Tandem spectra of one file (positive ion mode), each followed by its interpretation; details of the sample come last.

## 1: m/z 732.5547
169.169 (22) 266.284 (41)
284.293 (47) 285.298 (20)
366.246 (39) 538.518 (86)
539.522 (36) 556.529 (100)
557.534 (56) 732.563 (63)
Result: Likely formula C40H77NO10 ([M+H]+, ion C40H78NO10+). Likely class: Sphingolipids. It comes off at 11.8 min.
Fragment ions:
266.284 = C18H36N+
284.293 = C18H38NO+
538.518 = C34H68NO3+
556.529 = C34H70NO4+
557.534 = C38H69O2+
732.563 = C40H78NO10+ precursor
Structure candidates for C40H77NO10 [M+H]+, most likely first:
CCCCCCCCCCCCCCCC(O)C(COC1OC(C(=O)O)C(O)C(O)C1O)NC(=O)C(O)CCCCCCCCCCCCCC (in silico), p=0.22
none of these, p=0.78

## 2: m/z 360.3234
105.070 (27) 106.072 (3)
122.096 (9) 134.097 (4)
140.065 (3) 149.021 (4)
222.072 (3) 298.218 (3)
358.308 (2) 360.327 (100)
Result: Composition C24H42NO+; not identified further. It comes off at 10.8 min.
Fragment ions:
105.070 = C8H9+
122.096 = C8H12N+
360.327 = C24H42NO+ precursor

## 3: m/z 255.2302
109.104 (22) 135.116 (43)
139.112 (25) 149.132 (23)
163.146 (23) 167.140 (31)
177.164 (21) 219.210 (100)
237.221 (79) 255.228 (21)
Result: Composition C16H31O2+; not identified further. It comes off at 9.3 min.
Fragment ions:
135.116 = C10H15+
139.112 = C9H15O+
177.164 = C13H21+ (C3H10O2 lost)
219.210 = C16H27+ (2 H2O lost)
237.221 = C16H29O+ (H2O lost)

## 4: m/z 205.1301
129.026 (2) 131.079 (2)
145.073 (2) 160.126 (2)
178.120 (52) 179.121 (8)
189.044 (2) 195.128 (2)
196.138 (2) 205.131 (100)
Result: Composition C10H18N2NaO+; not identified further. It comes off at 3.7 min.
Fragment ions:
145.073 = C7H10N2Na+ (C3H8O lost)
178.120 = C9H17NNaO+ (HCN lost)
205.131 = C10H18N2NaO+ precursor

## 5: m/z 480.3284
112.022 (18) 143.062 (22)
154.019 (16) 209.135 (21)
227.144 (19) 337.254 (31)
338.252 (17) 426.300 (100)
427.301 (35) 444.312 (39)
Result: Composition C27H46NO6+; not identified further. It comes off at 4.4 min.
Fragment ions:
112.022 = CH6NO5+
227.144 = C16H19O+
337.254 = C24H33O+
338.252 = C16H36NO6+
426.300 = C27H40NO3+ (3 H2O lost)
444.312 = C27H42NO4+ (2 H2O lost)
Structure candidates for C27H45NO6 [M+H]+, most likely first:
Cholylsarcosine, CC(CCC(=O)N(C)CC(=O)O)C1CCC2C3C(O)CC4CC(O)CCC4(C)C3CC(O)C12C, p=0.15
CC(CCC(=O)NCCC(=O)O)C1CCC2C3C(O)CC4CC(O)CCC4(C)C3CC(O)C12C, p=0.05
Ala-CA, CC(NC(=O)CCC(C)C1CCC2C3C(O)CC4CC(O)CCC4(C)C3CC(O)C12C)C(=O)O, p=0.03
none of these, p=0.77

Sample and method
Sample origin: Cyanobacteria
Acquired on: maXis
Preparation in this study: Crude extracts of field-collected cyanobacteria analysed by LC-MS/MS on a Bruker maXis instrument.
Method: maXis LC-MS/MS
Material: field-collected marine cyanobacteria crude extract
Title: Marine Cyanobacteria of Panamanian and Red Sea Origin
Tags: cyanobacteria
